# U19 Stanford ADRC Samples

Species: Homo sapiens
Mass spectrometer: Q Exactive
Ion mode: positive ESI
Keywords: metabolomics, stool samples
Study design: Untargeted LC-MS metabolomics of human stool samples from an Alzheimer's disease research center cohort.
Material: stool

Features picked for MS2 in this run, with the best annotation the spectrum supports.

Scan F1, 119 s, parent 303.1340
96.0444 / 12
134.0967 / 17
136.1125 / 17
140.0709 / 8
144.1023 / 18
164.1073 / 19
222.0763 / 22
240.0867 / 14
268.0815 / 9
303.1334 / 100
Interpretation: Formula C16H18N2O4 ([M+H]+), rings plus double bonds: 9. No structure assigned.
Peaks:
303.1334 C16H19N2O4+ precursor
222.0763 C11H12NO4+ (C5H7N lost)
164.1073 C10H14NO+
144.1023 C7H14NO2+
140.0709 C7H10NO2+
136.1125 C9H14N+
134.0967 C9H12N+
96.0444 C5H6NO+

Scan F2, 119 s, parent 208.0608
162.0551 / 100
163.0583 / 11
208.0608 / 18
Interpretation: Ion C10H10NO4+, likely [M+H]+ of C10H9NO4; structure open.
Peaks:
208.0608 C10H10NO4+ precursor
162.0551 C9H8NO2+ (CH2O2 lost)

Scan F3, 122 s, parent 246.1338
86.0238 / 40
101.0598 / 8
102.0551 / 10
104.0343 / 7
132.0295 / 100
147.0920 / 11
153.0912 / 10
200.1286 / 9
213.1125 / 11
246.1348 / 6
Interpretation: Ion C11H20NO5+, likely [M+H]+ of C11H19NO5; structure open. Class: Carboxylic acids and derivatives.
Peaks:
246.1348 C11H20NO5+ precursor
200.1286 C10H18NO3+ (CH2O2 lost)
153.0912 C9H13O2+ (C2H7NO3 lost)
132.0295 C4H6NO4+
104.0343 C3H6NO3+
102.0551 C4H8NO2+
101.0598 C5H9O2+
86.0238 C3H4NO2+
Candidates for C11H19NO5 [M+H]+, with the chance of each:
CCCCCC(=O)CC(NCC(=O)O)C(=O)O (in silico) 21%
something else 79%

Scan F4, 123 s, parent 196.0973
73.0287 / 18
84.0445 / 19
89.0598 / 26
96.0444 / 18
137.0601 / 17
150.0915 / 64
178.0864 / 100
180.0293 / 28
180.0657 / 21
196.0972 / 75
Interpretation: Composition C10H14NO3+; not identified further.
Peaks:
196.0972 C10H14NO3+ precursor
180.0657 C9H10NO3+ (CH4 lost)
178.0864 C10H12NO2+ (H2O lost)
150.0915 C9H12NO+ (CH2O2 lost)
137.0601 C8H9O2+ (C2H5NO lost)
96.0444 C5H6NO+
89.0598 C4H9O2+
84.0445 C4H6NO+
73.0287 C3H5O2+

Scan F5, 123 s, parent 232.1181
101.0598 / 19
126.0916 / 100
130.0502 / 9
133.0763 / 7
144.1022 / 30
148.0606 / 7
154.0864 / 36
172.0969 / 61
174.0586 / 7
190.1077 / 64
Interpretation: Ion C10H18NO5+, likely [M+H]+ of C10H17NO5; structure open. Class: Carboxylic acids and derivatives.
Peaks:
190.1077 C8H16NO4+ (C2H2O lost)
172.0969 C8H14NO3+ (C2H4O2 lost)
154.0864 C8H12NO2+ (C2H6O3 lost)
148.0606 C5H10NO4+ (C5H8O lost)
144.1022 C7H14NO2+ (C3H4O3 lost)
130.0502 C5H8NO3+
126.0916 C7H12NO+
101.0598 C5H9O2+

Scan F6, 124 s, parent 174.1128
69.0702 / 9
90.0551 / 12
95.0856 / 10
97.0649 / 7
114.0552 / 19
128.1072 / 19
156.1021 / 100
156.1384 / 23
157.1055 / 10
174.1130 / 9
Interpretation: Ion C8H16NO3+, likely [M+H]+ of C8H15NO3; structure open.
Peaks:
174.1130 C8H16NO3+ precursor
156.1021 C8H14NO2+ (H2O lost)
128.1072 C7H14NO+ (CH2O2 lost)
114.0552 C5H8NO2+ (C3H8O lost)
97.0649 C6H9O+ (C2H7NO2 lost)
95.0856 C7H11+ (CH5NO3 lost)
90.0551 C3H8NO2+ (C5H8O lost)
69.0702 C5H9+

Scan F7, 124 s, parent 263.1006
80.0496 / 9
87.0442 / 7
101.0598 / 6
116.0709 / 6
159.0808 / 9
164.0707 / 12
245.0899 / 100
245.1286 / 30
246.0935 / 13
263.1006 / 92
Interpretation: Composition C11H16N2NaO4+; not identified further. This ion alone may not settle the call.
Peaks:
263.1006 C11H16N2NaO4+ precursor
245.0899 C11H14N2NaO3+ (H2O lost)
164.0707 C9H10NO2+ (C2H6NNaO2 lost)
116.0709 C5H10NO2+
101.0598 C5H9O2+
87.0442 C4H7O2+
80.0496 C5H6N+

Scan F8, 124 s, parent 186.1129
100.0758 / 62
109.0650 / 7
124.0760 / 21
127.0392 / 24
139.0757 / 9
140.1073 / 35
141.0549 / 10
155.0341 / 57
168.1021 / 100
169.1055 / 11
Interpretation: Composition C9H16NO3+; not identified further.
Peaks:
168.1021 C9H14NO2+ (H2O lost)
141.0549 C7H9O3+ (C2H7N lost)
140.1073 C8H14NO+ (CH2O2 lost)
139.0757 C8H11O2+ (CH5NO lost)
127.0392 C6H7O3+ (C3H9N lost)
124.0760 C7H10NO+ (C2H6O2 lost)
109.0650 C7H9O+ (C2H7NO2 lost)
100.0758 C5H10NO+ (C4H6O2 lost)

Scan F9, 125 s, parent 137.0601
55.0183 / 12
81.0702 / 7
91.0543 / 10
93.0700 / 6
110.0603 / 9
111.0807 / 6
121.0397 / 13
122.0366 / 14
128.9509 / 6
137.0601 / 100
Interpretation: Composition C8H9O2+; not identified further.
Peaks:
137.0601 C8H9O2+ precursor
122.0366 C7H6O2+•
93.0700 C7H9+ (CO2 lost)
91.0543 C7H7+ (CH2O2 lost)
81.0702 C6H9+ (C2O2 lost)
55.0183 C3H3O+ (C5H6O lost)

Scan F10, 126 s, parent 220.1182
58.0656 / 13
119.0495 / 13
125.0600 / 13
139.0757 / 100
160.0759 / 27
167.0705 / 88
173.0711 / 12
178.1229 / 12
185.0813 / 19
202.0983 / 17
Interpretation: Ion C9H18NO5+, likely [M+NH4]+ of C9H14O5; structure open.
Peaks:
185.0813 C9H13O4+ (H2O + NH3 lost)
167.0705 C9H11O3+ (2 H2O + NH3 lost)
139.0757 C8H11O2+ (CH7NO3 lost)
125.0600 C7H9O2+ (C2H9NO3 lost)
119.0495 C8H7O+

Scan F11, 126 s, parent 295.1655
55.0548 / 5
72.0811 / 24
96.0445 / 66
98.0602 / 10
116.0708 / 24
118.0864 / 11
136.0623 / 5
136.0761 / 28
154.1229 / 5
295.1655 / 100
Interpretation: Composition C15H23N2O4+; not identified further. Class: Carboxylic acids and derivatives.
Peaks:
295.1655 C15H23N2O4+ precursor
154.1229 C9H16NO+
136.0761 C8H10NO+
118.0864 C5H12NO2+
116.0708 C5H10NO2+
98.0602 C5H8NO+
96.0445 C5H6NO+
72.0811 C4H10N+
55.0548 C4H7+

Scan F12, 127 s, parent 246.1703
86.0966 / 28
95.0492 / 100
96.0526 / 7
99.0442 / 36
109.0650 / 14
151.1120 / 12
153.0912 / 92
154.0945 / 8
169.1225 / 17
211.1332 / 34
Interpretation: Composition C12H24NO4+; not identified further.
Peaks:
211.1332 C12H19O3+ (H2O + NH3 lost)
169.1225 C10H17O2+ (C2H7NO2 lost)
153.0912 C9H13O2+ (C3H11NO2 lost)
151.1120 C10H15O+ (C2H9NO3 lost)
109.0650 C7H9O+
99.0442 C5H7O2+
95.0492 C6H7O+

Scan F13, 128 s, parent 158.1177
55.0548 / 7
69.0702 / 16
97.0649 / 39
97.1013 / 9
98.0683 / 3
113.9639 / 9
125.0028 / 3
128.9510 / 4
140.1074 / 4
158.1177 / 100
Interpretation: Composition C8H16NO2+; not identified further.
Peaks:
158.1177 C8H16NO2+ precursor
140.1074 C8H14NO+ (H2O lost)
97.1013 C7H13+ (CH3NO2 lost)
97.0649 C6H9O+ (C2H7NO lost)
69.0702 C5H9+ (C3H7NO2 lost)
55.0548 C4H7+

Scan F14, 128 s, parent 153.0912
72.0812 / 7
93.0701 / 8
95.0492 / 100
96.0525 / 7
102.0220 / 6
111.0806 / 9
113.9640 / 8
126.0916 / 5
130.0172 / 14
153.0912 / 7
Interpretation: Ion C9H13O2+, likely [M+H]+ of C9H12O2; structure open.
Peaks:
153.0912 C9H13O2+ precursor
111.0806 C7H11O+ (C2H2O lost)
95.0492 C6H7O+ (C3H6O lost)
93.0701 C7H9+ (C2H4O2 lost)

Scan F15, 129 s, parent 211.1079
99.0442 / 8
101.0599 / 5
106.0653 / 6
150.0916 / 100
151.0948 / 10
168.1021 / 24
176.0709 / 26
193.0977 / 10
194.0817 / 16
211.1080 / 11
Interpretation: Composition C10H15N2O3+; not identified further.
Peaks:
211.1080 C10H15N2O3+ precursor
194.0817 C10H12NO3+ (NH3 lost)
193.0977 C10H13N2O2+ (H2O lost)
176.0709 C10H10NO2+ (H2O + NH3 lost)
168.1021 C9H14NO2+ (HNCO lost)
150.0916 C9H12NO+ (CH3NO2 lost)
106.0653 C7H8N+
101.0599 C5H9O2+
99.0442 C5H7O2+

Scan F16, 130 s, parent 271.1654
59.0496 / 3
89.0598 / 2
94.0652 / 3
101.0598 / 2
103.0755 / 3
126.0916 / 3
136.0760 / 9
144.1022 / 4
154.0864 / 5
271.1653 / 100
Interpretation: Tentative composition C13H23N2O4+.
Peaks:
271.1653 C13H23N2O4+ precursor
154.0864 C8H12NO2+
144.1022 C7H14NO2+
136.0760 C8H10NO+
126.0916 C7H12NO+
103.0755 C5H11O2+
101.0598 C5H9O2+
94.0652 C6H8N+
89.0598 C4H9O2+
59.0496 C3H7O+

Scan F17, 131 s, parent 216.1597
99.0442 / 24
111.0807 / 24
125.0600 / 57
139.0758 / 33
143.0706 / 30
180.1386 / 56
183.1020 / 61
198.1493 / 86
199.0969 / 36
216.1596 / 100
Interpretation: Ion C11H22NO3+, likely [M+H]+ of C11H21NO3; structure open.
Peaks:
216.1596 C11H22NO3+ precursor
198.1493 C11H20NO2+ (H2O lost)
180.1386 C11H18NO+ (2 H2O lost)
143.0706 C7H11O3+ (C4H11N lost)
139.0758 C8H11O2+ (C3H11NO lost)
111.0807 C7H11O+
99.0442 C5H7O2+

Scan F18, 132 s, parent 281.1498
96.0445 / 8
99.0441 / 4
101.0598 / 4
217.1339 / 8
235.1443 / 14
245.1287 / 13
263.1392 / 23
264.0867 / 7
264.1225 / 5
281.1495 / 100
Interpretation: Ion C14H21N2O4+, likely [M+H]+ of C14H20N2O4; structure open.
Peaks:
281.1495 C14H21N2O4+ precursor
264.1225 C14H18NO4+ (NH3 lost)
263.1392 C14H19N2O3+ (H2O lost)
245.1287 C14H17N2O2+ (2 H2O lost)
235.1443 C13H19N2O2+ (CH2O2 lost)
217.1339 C13H17N2O+ (CH2O2 + H2O lost)
101.0598 C5H9O2+
99.0441 C5H7O2+
96.0445 C5H6NO+

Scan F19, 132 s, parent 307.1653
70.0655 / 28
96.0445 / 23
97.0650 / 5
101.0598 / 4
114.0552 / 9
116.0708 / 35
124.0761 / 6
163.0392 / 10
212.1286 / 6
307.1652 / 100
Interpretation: Composition C16H23N2O4+; not identified further. Class: Carboxylic acids and derivatives.
Peaks:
307.1652 C16H23N2O4+ precursor
212.1286 C11H18NO3+ (C5H5NO lost)
163.0392 C9H7O3+
124.0761 C7H10NO+
116.0708 C5H10NO2+
114.0552 C5H8NO2+
101.0598 C5H9O2+
97.0650 C6H9O+
96.0445 C5H6NO+
70.0655 C4H8N+

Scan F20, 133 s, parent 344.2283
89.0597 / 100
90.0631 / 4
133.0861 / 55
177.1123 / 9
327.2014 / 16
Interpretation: heptaethylene glycol, OCCOCCOCCOCCOCCOCCOCCO; C14H30O8, [M+NH4]+. No standard was run. Class: Organooxygen compounds.
Peaks:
327.2014 C14H31O8+ (NH3 lost)
177.1123 C8H17O4+ (piece *CCOCCOCCOCCO)
133.0861 C6H13O3+ (piece *CCOCCOCCO)
89.0597 C4H9O2+ (piece *CCOCCO)
Candidates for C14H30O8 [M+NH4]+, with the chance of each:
heptaethylene glycol, OCCOCCOCCOCCOCCOCCOCCO 96%
something else 4%

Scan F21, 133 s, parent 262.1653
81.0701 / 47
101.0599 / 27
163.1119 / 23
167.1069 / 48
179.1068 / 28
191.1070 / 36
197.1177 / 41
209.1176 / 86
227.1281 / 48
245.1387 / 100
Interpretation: Composition C12H24NO5+; not identified further.
Peaks:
245.1387 C12H21O5+ (NH3 lost)
227.1281 C12H19O4+ (H2O + NH3 lost)
209.1176 C12H17O3+ (2 H2O + NH3 lost)
197.1177 C11H17O3+ (CH7NO2 lost)
191.1070 C12H15O2+ (H9NO3 lost)
179.1068 C11H15O2+ (CH9NO3 lost)
167.1069 C10H15O2+ (C2H9NO3 lost)
163.1119 C11H15O+ (CH9NO4 lost)
101.0599 C5H9O2+
81.0701 C6H9+

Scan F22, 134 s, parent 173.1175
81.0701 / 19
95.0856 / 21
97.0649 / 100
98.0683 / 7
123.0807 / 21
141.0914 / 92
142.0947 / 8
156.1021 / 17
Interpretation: Ion C9H17O3+, likely [M+H]+ of C9H16O3; structure open.
Peaks:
141.0914 C8H13O2+ (CH4O lost)
123.0807 C8H11O+ (CH6O2 lost)
97.0649 C6H9O+ (C3H8O2 lost)
95.0856 C7H11+ (C2H6O3 lost)
81.0701 C6H9+ (C3H8O3 lost)
Candidates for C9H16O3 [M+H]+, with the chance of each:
methyl 3-(oxan-3-yl)propanoate, COC(=O)CCC1CCCOC1 11%
something else 89%

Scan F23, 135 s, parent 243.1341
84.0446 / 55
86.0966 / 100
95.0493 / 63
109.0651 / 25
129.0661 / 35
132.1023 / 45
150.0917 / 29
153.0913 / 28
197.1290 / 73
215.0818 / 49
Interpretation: Ion C11H19N2O4+, likely [M+H]+ of C11H18N2O4; structure open.
Peaks:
197.1290 C10H17N2O2+ (CH2O2 lost)
153.0913 C9H13O2+ (C2H6N2O2 lost)
150.0917 C9H12NO+ (C2H7NO3 lost)
132.1023 C6H14NO2+
129.0661 C5H9N2O2+
109.0651 C7H9O+
95.0493 C6H7O+
86.0966 C5H12N+
84.0446 C4H6NO+
Candidates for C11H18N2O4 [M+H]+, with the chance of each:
PyroglutamylIsoleucine, CCC(C)C(NC(=O)C1CCC(=O)N1)C(=O)O 4%
Pyroglutamylleucine, CC(C)CC(NC(=O)C1CCC(=O)N1)C(=O)O 3%
3-(5-butan-2-yl-3,6-dioxopiperazin-2-yl)propanoic acid, CCC(C)C1NC(=O)C(CCC(=O)O)NC1=O 3%
something else 90%

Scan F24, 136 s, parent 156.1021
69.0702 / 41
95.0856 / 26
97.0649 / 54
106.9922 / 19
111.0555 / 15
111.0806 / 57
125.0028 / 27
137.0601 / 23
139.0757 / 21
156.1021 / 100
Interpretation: Composition C8H14NO2+; not identified further.
Peaks:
156.1021 C8H14NO2+ precursor
139.0757 C8H11O2+ (NH3 lost)
111.0806 C7H11O+ (CH3NO lost)
97.0649 C6H9O+ (C2H5NO lost)
95.0856 C7H11+ (CH3NO2 lost)
69.0702 C5H9+ (C3H5NO2 lost)

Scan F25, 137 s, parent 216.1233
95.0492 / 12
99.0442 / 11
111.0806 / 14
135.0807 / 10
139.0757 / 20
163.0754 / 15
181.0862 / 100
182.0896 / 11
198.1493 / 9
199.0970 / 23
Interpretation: Ion C10H18NO4+, likely [M+NH4]+ of C10H14O4; structure open.
Peaks:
199.0970 C10H15O4+ (NH3 lost)
181.0862 C10H13O3+ (H2O + NH3 lost)
163.0754 C10H11O2+ (2 H2O + NH3 lost)
139.0757 C8H11O2+ (C2H7NO2 lost)
135.0807 C9H11O+ (CH7NO3 lost)
111.0806 C7H11O+
99.0442 C5H7O2+
95.0492 C6H7O+
Candidates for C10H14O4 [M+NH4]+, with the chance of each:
1-(2-methyl-5-oxooxolan-2-yl)pentane-1,4-dione, CC(=O)CCC(=O)C1(C)CCC(=O)O1 15%
5-methyl-5-[(5-oxooxolan-2-yl)methyl]oxolan-2-one, CC1(CC2CCC(=O)O2)CCC(=O)O1 3%
something else 82%

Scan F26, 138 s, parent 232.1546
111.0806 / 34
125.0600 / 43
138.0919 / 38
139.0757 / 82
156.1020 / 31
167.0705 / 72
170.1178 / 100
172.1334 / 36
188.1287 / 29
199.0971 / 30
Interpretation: Composition C11H22NO4+; not identified further.
Peaks:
188.1287 C9H18NO3+ (C2H4O lost)
172.1334 C9H18NO2+ (C2H4O2 lost)
170.1178 C9H16NO2+ (C2H6O2 lost)
156.1020 C8H14NO2+ (C3H8O2 lost)
139.0757 C8H11O2+ (C3H11NO2 lost)
125.0600 C7H9O2+
111.0806 C7H11O+

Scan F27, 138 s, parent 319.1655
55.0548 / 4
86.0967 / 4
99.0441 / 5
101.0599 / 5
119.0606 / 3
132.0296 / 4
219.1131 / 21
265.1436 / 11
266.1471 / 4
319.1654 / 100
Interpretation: Tentative composition C17H23N2O4+. This ion alone may not settle the call.
Peaks:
319.1654 C17H23N2O4+ precursor
265.1436 C15H21O4+ (C2H2N2 lost)
219.1131 C12H15N2O2+
132.0296 C4H6NO4+
119.0606 C7H7N2+
101.0599 C5H9O2+
99.0441 C5H7O2+
86.0967 C5H12N+
55.0548 C4H7+

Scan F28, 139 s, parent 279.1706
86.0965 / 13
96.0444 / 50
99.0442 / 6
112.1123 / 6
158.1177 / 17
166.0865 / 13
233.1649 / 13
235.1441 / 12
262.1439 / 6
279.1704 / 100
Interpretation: Composition C15H23N2O3+; not identified further. Class: Carboxylic acids and derivatives.
Peaks:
279.1704 C15H23N2O3+ precursor
262.1439 C15H20NO3+ (NH3 lost)
235.1441 C13H19N2O2+ (C2H4O lost)
233.1649 C14H21N2O+ (CH2O2 lost)
166.0865 C9H12NO2+
158.1177 C8H16NO2+
112.1123 C7H14N+
99.0442 C5H7O2+
96.0444 C5H6NO+
86.0965 C5H12N+

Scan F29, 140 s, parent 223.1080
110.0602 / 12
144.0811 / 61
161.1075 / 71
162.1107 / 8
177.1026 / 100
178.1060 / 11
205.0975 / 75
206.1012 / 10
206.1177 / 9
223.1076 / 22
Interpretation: Ion C11H15N2O3+, likely [M+H]+ of C11H14N2O3; structure open.
Peaks:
223.1076 C11H15N2O3+ precursor
205.0975 C11H13N2O2+ (H2O lost)
177.1026 C10H13N2O+ (CH2O2 lost)
161.1075 C10H13N2+ (CH2O3 lost)
144.0811 C10H10N+ (CH5NO3 lost)
110.0602 C6H8NO+

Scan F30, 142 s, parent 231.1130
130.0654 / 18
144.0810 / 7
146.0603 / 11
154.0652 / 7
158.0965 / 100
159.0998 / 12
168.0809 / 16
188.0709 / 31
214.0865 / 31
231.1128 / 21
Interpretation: C13H14N2O2, seen as [M+H]+. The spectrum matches Tetrahydroharman-3-carboxylic acid, CC1NC(C(=O)O)Cc2c1[nH]c1ccccc21 (MSI level 2). (Alkaloids and derivatives > Harmala alkaloids).
Peaks:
231.1128 C13H15N2O2+ precursor
214.0865 C13H12NO2+ (NH3 lost)
188.0709 C11H10NO2+ (C2H5N lost)
168.0809 C12H10N+ (CH5NO2 lost)
158.0965 C11H12N+ (C2H3NO2 lost)
154.0652 C11H8N+ (C2H7NO2 lost)
146.0603 C9H8NO+ (C4H7NO lost)
144.0810 C10H10N+ (C3H5NO2 lost)
130.0654 C9H8N+ indolylmethyl (quinolinium)

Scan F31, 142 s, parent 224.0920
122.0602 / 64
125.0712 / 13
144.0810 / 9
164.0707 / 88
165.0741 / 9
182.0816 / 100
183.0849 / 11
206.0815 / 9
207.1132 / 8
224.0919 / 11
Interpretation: Composition C11H14NO4+; not identified further.
Peaks:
224.0919 C11H14NO4+ precursor
206.0815 C11H12NO3+ (H2O lost)
182.0816 C9H12NO3+ (C2H2O lost)
164.0707 C9H10NO2+ (C2H4O2 lost)
144.0810 C10H10N+ (CH4O4 lost)
122.0602 C7H8NO+

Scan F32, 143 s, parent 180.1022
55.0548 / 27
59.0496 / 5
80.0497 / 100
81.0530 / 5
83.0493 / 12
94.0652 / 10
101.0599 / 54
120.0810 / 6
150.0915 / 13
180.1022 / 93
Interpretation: Composition C10H14NO2+; not identified further.
Peaks:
180.1022 C10H14NO2+ precursor
150.0915 C9H12NO+ (CH2O lost)
120.0810 C8H10N+ (C2H4O2 lost)
101.0599 C5H9O2+ (C5H5N lost)
94.0652 C6H8N+ (C4H6O2 lost)
83.0493 C5H7O+ (C5H7NO lost)
80.0497 C5H6N+
59.0496 C3H7O+
55.0548 C4H7+

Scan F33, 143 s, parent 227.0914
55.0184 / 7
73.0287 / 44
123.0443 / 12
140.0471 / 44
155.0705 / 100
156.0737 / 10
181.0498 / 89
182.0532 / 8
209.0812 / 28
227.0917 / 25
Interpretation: Ion C11H15O5+, likely [M+H]+ of C11H14O5; structure open. Class: Organooxygen compounds.
Peaks:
227.0917 C11H15O5+ precursor
209.0812 C11H13O4+ (H2O lost)
181.0498 C9H9O4+ (C2H6O lost)
155.0705 C8H11O3+ (C3H4O2 lost)
140.0471 C7H8O3+•
123.0443 C7H7O2+
73.0287 C3H5O2+
55.0184 C3H3O+
Candidates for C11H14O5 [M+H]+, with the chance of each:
COc1cc(C(=O)CCO)cc(OC)c1O 44%
COc1cc(C(=O)CCO)cc(CO)c1O 3%
something else 53%

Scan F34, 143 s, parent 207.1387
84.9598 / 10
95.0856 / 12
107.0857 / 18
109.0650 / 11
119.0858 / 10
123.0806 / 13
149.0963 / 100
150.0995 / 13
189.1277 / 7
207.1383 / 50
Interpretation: Composition C13H19O2+; not identified further.
Peaks:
207.1383 C13H19O2+ precursor
189.1277 C13H17O+ (H2O lost)
149.0963 C10H13O+ (C3H6O lost)
123.0806 C8H11O+ (C5H8O lost)
119.0858 C9H11+ (C4H8O2 lost)
109.0650 C7H9O+ (C6H10O lost)
107.0857 C8H11+
95.0856 C7H11+

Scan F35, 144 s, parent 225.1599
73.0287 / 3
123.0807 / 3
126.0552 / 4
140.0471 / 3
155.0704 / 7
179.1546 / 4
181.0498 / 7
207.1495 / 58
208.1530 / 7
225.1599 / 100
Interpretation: Ion C12H21N2O2+, likely [M+H]+ of C12H20N2O2; structure open.
Peaks:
225.1599 C12H21N2O2+ precursor
207.1495 C12H19N2O+ (H2O lost)
179.1546 C11H19N2+ (CH2O2 lost)
126.0552 C6H8NO2+ (C6H13N lost)
123.0807 C8H11O+
73.0287 C3H5O2+

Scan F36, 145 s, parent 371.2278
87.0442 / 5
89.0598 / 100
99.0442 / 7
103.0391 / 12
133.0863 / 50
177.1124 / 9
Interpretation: Octaethylene glycol, OCCOCCOCCOCCOCCOCCOCCOCCO; C16H34O9, [M+H]+. No standard was run. Class: Organooxygen compounds.
Peaks:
177.1124 C8H17O4+ (piece *CCOCCOCCOCCO)
133.0863 C6H13O3+ (piece *CCOCCOCCO)
103.0391 C4H7O3+
99.0442 C5H7O2+
89.0598 C4H9O2+ (piece *CCOCCO)
87.0442 C4H7O2+
Candidates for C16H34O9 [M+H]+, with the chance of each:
Octaethylene glycol, OCCOCCOCCOCCOCCOCCOCCOCCO 90%
something else 10%

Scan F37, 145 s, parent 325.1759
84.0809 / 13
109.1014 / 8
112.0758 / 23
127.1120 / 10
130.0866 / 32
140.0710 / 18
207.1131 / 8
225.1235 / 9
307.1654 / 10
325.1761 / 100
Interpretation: Composition C16H25N2O5+; not identified further.
Peaks:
325.1761 C16H25N2O5+ precursor
307.1654 C16H23N2O4+ (H2O lost)
225.1235 C11H17N2O3+
207.1131 C11H15N2O2+
140.0710 C7H10NO2+
130.0866 C6H12NO2+
127.1120 C8H15O+
112.0758 C6H10NO+
109.1014 C8H13+
84.0809 C5H10N+

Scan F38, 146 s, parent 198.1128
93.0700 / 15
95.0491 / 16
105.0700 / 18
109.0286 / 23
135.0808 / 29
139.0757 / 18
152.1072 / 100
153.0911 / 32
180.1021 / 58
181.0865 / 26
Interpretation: Composition C10H16NO3+; not identified further.
Peaks:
181.0865 C10H13O3+ (NH3 lost)
180.1021 C10H14NO2+ (H2O lost)
153.0911 C9H13O2+ (CH3NO lost)
152.1072 C9H14NO+ (CH2O2 lost)
139.0757 C8H11O2+ (C2H5NO lost)
135.0808 C9H11O+ (CH5NO2 lost)
109.0286 C6H5O2+ (C4H11NO lost)
105.0700 C8H9+ (C2H7NO3 lost)
95.0491 C6H7O+
93.0700 C7H9+
